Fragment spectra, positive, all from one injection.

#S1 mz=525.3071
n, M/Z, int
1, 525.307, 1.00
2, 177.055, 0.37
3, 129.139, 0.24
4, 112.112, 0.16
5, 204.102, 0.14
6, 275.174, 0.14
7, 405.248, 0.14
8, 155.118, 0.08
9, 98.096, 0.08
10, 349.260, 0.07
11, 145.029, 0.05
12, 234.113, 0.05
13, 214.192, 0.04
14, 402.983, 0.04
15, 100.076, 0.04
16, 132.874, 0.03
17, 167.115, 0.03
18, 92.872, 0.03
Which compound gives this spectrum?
C29H41N4O5+; most likely C29H40N4O5 as [M+H]+. No structure assigned. Retention 111 s.
Possible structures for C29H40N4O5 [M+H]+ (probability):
COc1cc(C=CC(=O)N(CCCNCCCCNCCCN)C(=O)C=Cc2ccc(O)cc2)ccc1O, p=0.16
COc1cc(C=CC(=O)N2CCCCNCCCNC(c3ccc(O)cc3)CC(=O)NCCC2)ccc1O (in silico), p=0.09
none of these, p=0.75
Peak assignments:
98.096 C6H12N+
100.076 C5H10NO+
112.112 C7H14N+
129.139 C7H17N2+
145.029 C9H5O2+
155.118 C8H15N2O+
177.055 C10H9O3+
204.102 C12H14NO2+
214.192 C11H24N3O+
234.113 C13H16NO3+
349.260 C19H33N4O2+
525.307 C29H41N4O5+ (precursor)

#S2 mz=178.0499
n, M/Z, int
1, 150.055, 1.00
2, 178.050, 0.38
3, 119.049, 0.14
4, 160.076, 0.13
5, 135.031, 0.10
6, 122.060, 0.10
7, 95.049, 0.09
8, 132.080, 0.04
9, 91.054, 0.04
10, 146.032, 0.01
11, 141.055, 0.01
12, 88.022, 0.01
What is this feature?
Ion formula C9H8NO3+; adduct and structure open. Retention 115 s.
Peak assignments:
95.049 C6H7O+
119.049 C8H7O+
122.060 C7H8NO+
135.031 C7H5NO2+•
150.055 C8H8NO2+
178.050 C9H8NO3+ (precursor)

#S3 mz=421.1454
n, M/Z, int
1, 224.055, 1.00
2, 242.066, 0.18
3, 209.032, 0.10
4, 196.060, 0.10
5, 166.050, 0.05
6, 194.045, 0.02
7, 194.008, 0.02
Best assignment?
C16H25N2O11+; most likely C16H21NO11 as [M+NH4]+. No structure assigned. Retention 107 s.
Possible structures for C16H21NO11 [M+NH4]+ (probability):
COc1ccc2c(c1OC)OC(OC1OC(CO)C(O)C(O)C1O)C(=O)N2O, p=0.30
none of these, p=0.70
Peak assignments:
166.050 C8H8NO3+
196.060 C9H10NO4+
209.032 C9H7NO5+•
224.055 C10H10NO5+
242.066 C10H12NO6+

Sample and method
Organism: Zea mays, Bacillus subtilis
Mass spectrometer: Q-Exactive
Preparation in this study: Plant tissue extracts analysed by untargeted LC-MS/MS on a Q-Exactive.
This injection: time: time point T4; material: root
Study: Corn Time Laps II
Keywords: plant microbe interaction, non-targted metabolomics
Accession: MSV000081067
